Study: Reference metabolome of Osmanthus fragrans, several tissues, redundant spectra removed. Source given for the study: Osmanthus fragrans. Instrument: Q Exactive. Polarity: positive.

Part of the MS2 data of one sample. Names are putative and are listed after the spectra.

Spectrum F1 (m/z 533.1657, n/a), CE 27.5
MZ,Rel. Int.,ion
53.039,0.01,
69.034,0.02,
81.034,0.03,
85.029,0.02,
91.055,0.08,C7H7+
97.029,0.05,C5H5O2+
99.044,0.01,
109.029,0.06,C6H5O2+
119.050,0.21,C8H7O+
121.065,0.04,C8H9O+
127.039,0.05,C6H7O3+
147.044,1.00,C9H7O2+
165.055,0.05,C9H9O3+
291.086,0.02,
395.098,0.14,C18H19O10+
Spectrum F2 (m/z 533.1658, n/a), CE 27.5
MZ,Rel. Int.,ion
53.040,0.01,
65.039,0.01,
69.034,0.02,
69.992,0.03,
81.034,0.03,
85.029,0.02,
87.008,0.01,
91.055,0.10,C7H7+
97.029,0.04,C5H5O2+
99.044,0.01,
104.107,0.02,
109.029,0.06,C6H5O2+
119.050,0.23,C8H7O+
121.065,0.02,
127.039,0.05,C6H7O3+
147.044,1.00,C9H7O2+
165.055,0.08,C9H9O3+
166.059,0.01,
285.112,0.01,
291.087,0.01,
395.097,0.15,C18H19O10+
Spectrum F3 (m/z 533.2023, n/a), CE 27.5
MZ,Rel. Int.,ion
69.034,0.03,
85.029,0.05,C4H5O2+
91.055,0.02,
94.042,0.02,
107.050,0.02,
121.065,0.04,C8H9O+
122.037,0.06,
133.101,0.09,C10H13+
137.060,1.00,C8H9O2+
137.096,0.05,C9H13O+
151.076,0.12,C9H11O2+
165.055,0.14,C9H9O3+
167.070,0.12,C9H11O3+
175.076,0.05,C11H11O2+
189.091,0.05,C12H13O2+
191.143,0.06,C13H19O+
209.154,0.03,
219.101,0.02,
341.139,0.14,C20H21O5+
353.138,0.03,
371.149,0.08,C21H23O6+
533.202,0.48,C27H33O11+ (precursor)
Spectrum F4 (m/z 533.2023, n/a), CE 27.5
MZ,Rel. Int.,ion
69.034,0.02,
79.055,0.01,
81.034,0.01,
85.029,0.03,
94.042,0.03,
97.029,0.01,
121.066,0.02,
122.037,0.06,
137.060,1.00,C8H9O2+
143.049,0.01,
151.039,0.03,
151.076,0.11,C9H11O2+
158.073,0.01,
165.055,0.15,C9H9O3+
174.068,0.02,
189.091,0.06,C12H13O2+
191.143,0.01,
217.085,0.01,
219.102,0.02,
341.139,0.12,C20H21O5+
371.149,0.08,C21H23O6+
533.202,0.44,C27H33O11+ (precursor)
Spectrum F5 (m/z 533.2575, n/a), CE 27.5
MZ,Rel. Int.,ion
71.050,0.01,
73.029,0.01,
79.055,0.01,
81.034,0.01,
81.071,0.01,
85.029,0.01,
91.055,0.01,
93.071,0.01,
99.045,0.02,C5H7O2+
105.070,0.03,C8H9+
121.065,0.03,C8H9O+
133.101,0.02,C10H13+
137.060,0.01,C8H9O2+
147.044,0.02,C9H7O2+
161.096,0.03,C11H13O+
163.039,0.01,C9H7O3+
179.107,0.01,C11H15O2+
313.163,0.02,C14H26NaO6+
317.084,0.01,
335.095,0.02,C11H20NaO10+
445.205,0.27,C19H34NaO10+ (loss of C4H8O2)
533.257,1.00,C23H42NaO12+ (precursor)
Spectrum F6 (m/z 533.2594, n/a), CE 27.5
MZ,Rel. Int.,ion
57.034,0.09,C3H5O+
61.029,0.10,C2H5O2+
69.034,0.29,C4H5O+
69.071,0.09,C5H9+
81.034,0.12,C5H5O+
85.029,1.00,C4H5O2+
95.050,0.08,C6H7O+
97.029,0.33,C5H5O2+
109.029,0.11,C6H5O2+
123.081,0.18,C8H11O+
127.039,0.25,C6H7O3+
133.102,0.13,C10H13+
135.081,0.29,C9H11O+
137.060,0.16,C8H9O2+
145.050,0.38,C6H9O4+
163.039,0.39,C9H7O3+
165.128,0.16,C11H17O+
191.143,0.91,C13H19O+
193.159,0.13,C13H21O+
209.154,0.18,C13H21O2+
371.207,0.11,C19H31O7+
533.263,0.43,C25H41O12+ (precursor)
Spectrum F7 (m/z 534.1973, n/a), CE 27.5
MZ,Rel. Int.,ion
87.045,0.24,C4H7O2+
91.055,0.29,C7H7+
119.050,0.12,C8H7O+
137.060,0.27,C8H9O2+
160.039,0.07,C9H6NO2+
162.055,0.05,C9H8NO2+
178.050,0.05,C9H8NO3+
180.065,0.03,C9H10NO3+
192.066,0.15,C10H10NO3+
194.081,0.25,C10H12NO3+
220.061,0.08,C11H10NO4+
236.092,0.04,C12H14NO4+
238.071,0.04,C11H12NO5+
278.103,0.08,C14H16NO5+
280.083,0.05,C13H14NO6+
280.119,0.07,C14H18NO5+
306.098,0.04,C15H16NO6+
324.108,0.07,C15H18NO7+
337.102,0.03,C12H19NO10+•
338.105,0.05,
366.119,0.22,C17H20NO8+
534.198,1.00,C26H32NO11+ (precursor)
Spectrum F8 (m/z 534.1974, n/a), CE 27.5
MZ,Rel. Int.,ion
91.055,0.28,C7H7+
119.049,0.14,C8H7O+
137.060,0.26,C8H9O2+
160.040,0.05,C9H6NO2+
162.055,0.09,C9H8NO2+
178.050,0.05,C9H8NO3+
192.066,0.09,C10H10NO3+
194.081,0.31,C10H12NO3+
220.061,0.04,C11H10NO4+
236.092,0.03,C12H14NO4+
254.102,0.03,
278.102,0.06,C14H16NO5+
292.118,0.09,C15H18NO5+
294.134,0.17,C15H20NO5+
296.077,0.03,C13H14NO7+
320.113,0.05,C16H18NO6+
336.144,0.06,C17H22NO6+
338.087,0.03,C15H16NO8+
338.124,0.09,C16H20NO7+
354.154,0.04,
380.134,0.19,C18H22NO8+
534.197,1.00,C26H32NO11+ (precursor)
Spectrum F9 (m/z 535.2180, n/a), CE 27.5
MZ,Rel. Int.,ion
69.034,0.02,
81.034,0.03,
85.029,0.04,C4H5O2+
91.055,0.02,
97.029,0.02,
103.055,0.07,C8H7+
105.070,0.05,C8H9+
107.050,0.03,
115.054,0.02,
123.045,0.04,
131.049,0.11,C9H7O+
133.065,0.05,C9H9O+
137.060,0.10,C8H9O2+
138.063,0.02,
161.060,0.05,C10H9O2+
163.075,0.05,C10H11O2+
167.071,1.00,C9H11O3+
177.055,0.03,
181.086,0.03,
193.086,0.16,C11H13O3+
211.097,0.08,C11H15O4+
239.092,0.04,
Spectrum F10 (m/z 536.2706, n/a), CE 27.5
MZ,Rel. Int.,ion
57.034,0.06,C3H5O+
69.034,0.15,C4H5O+
83.050,0.03,
85.029,0.13,C4H5O2+
87.045,0.11,C4H7O2+
91.055,0.02,
95.086,0.02,
97.029,0.15,C5H5O2+
109.065,0.03,
115.039,0.18,C5H7O3+
121.102,0.05,C9H13+
123.081,1.00,C8H11O+
133.050,0.16,C5H9O4+
137.060,0.05,C8H9O2+
149.096,0.04,C10H13O+
151.039,0.03,
151.112,0.09,C10H15O+
163.112,0.02,
167.106,0.03,
181.123,0.09,C11H17O2+
207.138,0.08,C13H19O2+
225.149,0.58,C13H21O3+
Spectrum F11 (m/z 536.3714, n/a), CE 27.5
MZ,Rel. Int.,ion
55.055,0.04,
58.066,0.01,
60.082,0.17,C3H10N+
67.055,0.02,
69.071,0.03,
71.074,0.06,
79.055,0.01,
81.071,0.03,
83.086,0.03,
86.097,0.53,C5H12N+
93.070,0.02,
95.086,0.04,
98.985,0.04,H4O4P+
104.108,1.00,C5H14NO+
109.101,0.02,
121.102,0.02,
125.000,0.31,C2H6O4P+
184.074,1.00,C5H15NO4P+
265.253,0.02,
339.291,0.02,
518.362,0.09,C27H53NO6P+ (loss of H2O)
536.372,0.42,C27H55NO7P+ (precursor)
Spectrum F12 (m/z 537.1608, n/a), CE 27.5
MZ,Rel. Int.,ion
81.034,0.04,C5H5O+
85.029,0.01,
91.055,0.07,C7H7+
95.050,0.02,
103.055,0.02,
109.029,0.02,C6H5O2+
119.050,0.19,C8H7O+
131.049,0.05,C9H7O+
137.060,0.10,C8H9O2+
147.044,1.00,C9H7O2+
151.039,0.07,
161.060,0.01,
163.076,0.02,
165.055,0.06,C9H9O3+
177.055,0.02,C10H9O3+
211.060,0.01,C10H11O5+
287.055,0.02,
288.058,0.02,
289.060,0.03,
291.086,0.05,C15H15O6+
309.097,0.05,C15H17O7+
448.149,0.03,
Spectrum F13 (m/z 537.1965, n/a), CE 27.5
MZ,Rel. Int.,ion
55.019,0.04,
69.034,0.06,C4H5O+
81.034,0.05,C5H5O+
85.029,0.09,C4H5O2+
91.055,0.04,C7H7+
97.029,0.04,C5H5O2+
122.037,0.05,
131.049,0.05,C9H7O+
137.060,1.00,C8H9O2+
147.044,0.04,
151.039,0.50,C8H7O3+
171.045,0.04,
179.071,0.05,C10H11O3+
203.071,0.04,C12H11O3+
205.086,0.05,C12H13O3+
233.081,0.03,
307.096,0.05,
321.112,0.06,
327.122,0.09,
339.123,0.14,C20H19O5+
357.133,0.19,C20H21O6+
537.196,0.17,C26H33O12+ (precursor)
Spectrum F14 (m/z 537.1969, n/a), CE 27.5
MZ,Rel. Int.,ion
81.034,0.10,C5H5O+
85.029,0.12,C4H5O2+
91.055,0.07,C7H7+
129.070,0.11,C10H9+
137.060,1.00,C8H9O2+
151.039,0.92,C8H7O3+
157.065,0.12,C11H9O+
175.075,0.07,C11H11O2+
187.076,0.07,C12H11O2+
189.091,0.17,C12H13O2+
191.070,0.09,C11H11O3+
203.070,0.33,C12H11O3+
205.086,0.10,C12H13O3+
233.081,0.15,C13H13O4+
321.112,0.07,
327.122,0.10,
339.122,0.14,C20H19O5+
347.130,0.07,
357.133,0.30,C20H21O6+
365.139,0.10,
375.144,0.15,C20H23O7+
519.202,0.11,
Spectrum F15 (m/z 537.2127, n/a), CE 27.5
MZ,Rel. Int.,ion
91.055,0.09,C7H7+
105.070,0.09,C8H9+
122.037,0.09,
131.049,0.07,C9H7O+
133.065,0.07,C9H9O+
137.060,1.00,C8H9O2+
147.044,0.08,C9H7O2+
151.039,0.16,C8H7O3+
161.060,0.17,C10H9O2+
175.076,0.21,C11H11O2+
187.076,0.16,C12H11O2+
191.085,0.08,C15H11+
199.076,0.09,C13H11O2+
219.081,0.11,C16H11O+
251.107,0.14,C17H15O2+
261.092,0.09,C18H13O2+
279.102,0.11,C18H15O3+
291.102,0.07,C19H15O3+
309.112,0.27,C19H17O4+
311.128,0.21,C19H19O4+
321.112,0.24,C20H17O4+
323.128,0.07,C20H19O4+
Spectrum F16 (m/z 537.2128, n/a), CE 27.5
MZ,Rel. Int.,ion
91.055,0.09,C7H7+
103.055,0.10,C8H7+
105.070,0.11,C8H9+
119.049,0.08,C8H7O+
131.049,0.15,C9H7O+
137.060,1.00,C8H9O2+
147.044,0.10,C9H7O2+
161.060,0.17,C10H9O2+
175.075,0.19,C11H11O2+
177.055,0.14,C10H9O3+
187.076,0.18,C12H11O2+
191.086,0.08,C15H11+
199.076,0.10,C13H11O2+
203.086,0.09,C16H11+
219.080,0.15,C16H11O+
231.081,0.09,C17H11O+
251.107,0.11,C17H15O2+
261.091,0.11,C18H13O2+
279.101,0.10,C18H15O3+
309.112,0.42,C19H17O4+
311.127,0.19,
321.113,0.30,C20H17O4+
Spectrum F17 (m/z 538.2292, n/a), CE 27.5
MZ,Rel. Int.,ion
79.055,0.07,C6H7+
85.029,0.02,
91.055,0.08,C7H7+
94.042,0.02,
103.055,0.17,C8H7+
107.050,0.08,C7H7O+
119.050,0.03,
121.065,0.03,
122.037,0.05,
131.049,0.10,C9H7O+
135.044,0.07,C8H7O2+
137.060,1.00,C8H9O2+
146.060,0.02,
149.060,0.03,
178.086,0.09,C10H12NO2+
187.076,0.04,C12H11O2+
217.086,0.06,C13H13O3+
222.077,0.02,
323.128,0.04,
324.123,0.02,
326.139,0.05,C19H20NO4+
370.129,0.11,
Spectrum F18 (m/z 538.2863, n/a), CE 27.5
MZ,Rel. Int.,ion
69.034,0.08,C4H5O+
71.050,0.04,
83.050,0.05,C5H7O+
85.029,0.05,C4H5O2+
87.045,0.05,C4H7O2+
95.050,1.00,C6H7O+
97.029,0.07,C5H5O2+
99.045,0.20,C5H7O2+
115.039,0.08,C5H7O3+
133.050,0.06,C5H9O4+
133.101,0.06,C10H13+
137.060,0.15,C8H9O2+
151.112,0.06,C10H15O+
153.091,0.26,C9H13O2+
167.144,0.05,C11H19O+
191.143,0.04,C13H19O+
209.154,0.58,C13H21O2+
227.164,0.04,C13H23O3+
251.107,0.05,C17H15O2+
279.102,0.04,C18H15O3+
311.128,0.09,
335.186,0.04,
Spectrum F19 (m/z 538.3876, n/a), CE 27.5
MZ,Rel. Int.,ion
56.050,0.02,
57.071,0.03,
58.066,0.01,
60.082,0.16,C3H10N+
67.055,0.02,
69.071,0.02,
71.074,0.07,
71.086,0.02,
81.071,0.02,
83.086,0.01,
85.102,0.01,
86.097,0.46,C5H12N+
95.086,0.01,
97.102,0.01,
98.985,0.03,
104.108,0.97,C5H14NO+
109.102,0.01,
125.000,0.27,C2H6O4P+
184.074,1.00,C5H15NO4P+
355.321,0.01,
520.376,0.08,C27H55NO6P+ (loss of H2O)
538.387,0.45,C27H57NO7P+ (precursor)
Spectrum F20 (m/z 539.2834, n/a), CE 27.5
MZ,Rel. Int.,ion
81.070,0.01,
91.054,0.01,
93.070,0.01,
95.086,0.01,
105.070,0.01,
107.086,0.01,
109.101,0.01,
121.065,0.01,
121.101,0.01,
137.060,0.01,
185.029,0.01,
275.076,0.01,
335.095,0.38,C11H20NaO10+
539.283,1.00,C26H44NaO10+ (precursor)
Spectrum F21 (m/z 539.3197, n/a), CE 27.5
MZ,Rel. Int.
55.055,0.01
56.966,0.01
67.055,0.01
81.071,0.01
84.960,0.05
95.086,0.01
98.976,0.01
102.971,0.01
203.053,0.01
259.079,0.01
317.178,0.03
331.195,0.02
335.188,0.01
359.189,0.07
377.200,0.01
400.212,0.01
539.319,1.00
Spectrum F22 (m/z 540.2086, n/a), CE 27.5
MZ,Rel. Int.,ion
57.034,0.09,C3H5O+
69.034,0.28,C4H5O+
72.082,0.20,
85.029,0.17,C4H5O2+
87.045,0.16,C4H7O2+
91.055,1.00,C7H7+
97.029,0.21,C5H5O2+
103.055,0.13,C8H7+
107.050,0.04,
115.039,0.31,C5H7O3+
121.065,0.04,
131.049,0.23,C9H7O+
133.050,0.38,C5H9O4+
137.060,0.08,C8H9O2+
163.076,0.11,C10H11O2+
166.087,0.03,
167.090,0.03,
229.087,0.06,C14H13O3+
327.130,0.03,
339.135,0.03,
367.130,0.04,
508.204,0.09,
Spectrum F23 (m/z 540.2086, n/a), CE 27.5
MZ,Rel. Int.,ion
57.034,0.09,C3H5O+
69.034,0.28,C4H5O+
72.082,0.20,
85.029,0.17,C4H5O2+
87.045,0.16,C4H7O2+
91.055,1.00,C7H7+
97.029,0.21,C5H5O2+
103.055,0.13,C8H7+
107.050,0.04,
115.039,0.31,C5H7O3+
121.065,0.04,
131.049,0.23,C9H7O+
133.050,0.38,C5H9O4+
137.060,0.08,C8H9O2+
163.076,0.11,C10H11O2+
166.087,0.03,
167.090,0.03,
229.087,0.06,C14H13O3+
327.130,0.03,
339.135,0.03,
367.130,0.04,
508.204,0.09,
Spectrum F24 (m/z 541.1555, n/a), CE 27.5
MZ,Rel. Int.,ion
57.034,0.01,
65.039,0.01,
69.034,0.01,
71.050,0.05,C4H7O+
81.034,0.04,
83.050,0.01,
85.029,0.08,C4H5O2+
91.055,0.13,C7H7+
95.050,0.01,
97.029,0.03,
109.029,0.04,
111.044,0.02,
119.050,0.26,C8H7O+
121.066,0.01,
127.039,0.03,
129.055,0.02,
137.060,0.13,C8H9O2+
147.044,1.00,C9H7O2+
165.055,0.03,
395.099,0.01,
Spectrum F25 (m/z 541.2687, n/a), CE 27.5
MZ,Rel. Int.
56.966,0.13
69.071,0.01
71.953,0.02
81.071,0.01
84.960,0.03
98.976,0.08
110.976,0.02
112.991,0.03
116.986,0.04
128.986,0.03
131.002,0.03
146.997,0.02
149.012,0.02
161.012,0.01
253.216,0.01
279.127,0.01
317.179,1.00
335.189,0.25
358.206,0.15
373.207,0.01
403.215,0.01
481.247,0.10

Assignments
F1 (533.1657): Likely formula C26H28O12 ([M+H]+, ion C26H29O12+). (p = 0.99)
F2 (533.1658): Likely formula C26H28O12 ([M+H]+, ion C26H29O12+). Class: Cinnamic acids and derivatives. (p = 0.98)
F3 (533.2023): Ion formula C27H33O11+; adduct and structure open.
F4 (533.2023): Ion formula C27H33O11+; adduct and structure open.
F5 (533.2575): Likely formula C23H42O12 ([M+Na]+, ion C23H42NaO12+). (p = 0.92)
F6 (533.2594): Ion formula C25H41O12+; adduct and structure open. (p = 0.98)
F7 (534.1973): Ion formula C26H32NO11+; adduct and structure open.
F8 (534.1974): Ion formula C26H32NO11+; adduct and structure open.
F9 (535.2180): Ion formula C27H35O11+; adduct and structure open.
F10 (536.2706): Likely formula C24H38O12 ([M+NH4]+, ion C24H42NO12+).
F11 (536.3714): Lipid: LPC 19:1 (C27H54NO7P, [M+H]+).
F12 (537.1608): Level 3: related to the [M+H]+ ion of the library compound, C=C1C(O)CC2C(C(=O)O)=COC(OC3OC(COC(=O)C=Cc4ccc(O)cc4)C(O)C(O)C3O)C12, with +O (+15.9949 Da). That gives C25H28O13 ([M+H]+). Most simply an extra oxygen (hydroxylated or oxidized form), position undetermined. The link is tentative.
F13 (537.1965): Likely formula C26H32O12 ([M+H]+, ion C26H33O12+).
Structure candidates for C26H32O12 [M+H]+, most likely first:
- 1-Hydroxypinoresinol 1-O-glucoside, COc1cc(C2OCC3(OC4OC(CO)C(O)C(O)C4O)C(c4ccc(O)c(OC)c4)OCC23)ccc1O (0.22)
- COc1cc(C2OCC(C(=O)c3ccc(OC4OC(CO)C(O)C(O)C4O)c(OC)c3)C2CO)ccc1O (0.07)
- something else (0.71)
F14 (537.1969): Likely formula C26H32O12 ([M+H]+, ion C26H33O12+). Class: Lignan glycosides.
Structure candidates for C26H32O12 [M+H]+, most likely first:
- 1-Hydroxypinoresinol 1-O-glucoside, COc1cc(C2OCC3(OC4OC(CO)C(O)C(O)C4O)C(c4ccc(O)c(OC)c4)OCC23)ccc1O (0.22)
- COc1cc(C2OCC(C(=O)c3ccc(OC4OC(CO)C(O)C(O)C4O)c(OC)c3)C2CO)ccc1O (0.07)
- something else (0.71)
F15 (537.2127): Ion formula C30H33O9+; adduct and structure open. (p = 0.96).
Structure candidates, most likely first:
- COc1cc(C(O)C(CO)Oc2ccc(C3Oc4c(OC)cc(C=CCO)cc4C3CO)cc2OC)ccc1O as [M+H-H2O]+ (0.16)
- COc1cc(C2Oc3c(OC)cc(C4Oc5c(OC)cc(C=CCO)cc5C4CO)cc3C2CO)ccc1O as [M+H]+ (0.06)
- something else (0.78)
F16 (537.2128): Ion formula C30H33O9+; adduct and structure open. (p = 0.96).
Structure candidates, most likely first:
- COc1cc(C(O)C(CO)Oc2ccc(C3Oc4c(OC)cc(C=CCO)cc4C3CO)cc2OC)ccc1O as [M+H-H2O]+ (0.16)
- COc1cc(C2Oc3c(OC)cc(C4Oc5c(OC)cc(C=CCO)cc5C4CO)cc3C2CO)ccc1O as [M+H]+ (0.06)
- something else (0.78)
F17 (538.2292): Likely formula C26H32O11 ([M+NH4]+, ion C26H36NO11+). (p = 0.94)
F18 (538.2863): Likely formula C24H40O12 ([M+NH4]+, ion C24H44NO12+). (p = 0.94)
F19 (538.3876): [M+H]+ of LPC 19:0, C27H56NO7P (rule-based lipid annotation).
F20 (539.2834): Likely formula C26H44O10 ([M+Na]+, ion C26H44NaO10+). Class: Prenol lipids. (p = 0.96).
Structure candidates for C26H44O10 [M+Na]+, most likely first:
- CC1CCC(C(C)(C)OC2OC(COC3OCC(O)C(O)C3O)C(O)C(O)C2O)CC2=C1CCC2C (0.34)
- CC1=CCCC2(C)CCC(C(C)(C)OC3OC(COC4OCC(O)C(O)C4O)C(O)C(O)C3O)CC12 (in silico) (0.04)
- something else (0.62)
F21 (539.3197): No confident match or formula.
F22 (540.2086): Likely formula C25H30O12 ([M+NH4]+, ion C25H34NO12+).
F23 (540.2086): Likely formula C25H30O12 ([M+NH4]+, ion C25H34NO12+). (p = 0.98)
F24 (541.1555): Best ion formula, uncertain: C24H29O14+. (p = 0.79)
F25 (541.2687): No confident match or formula.
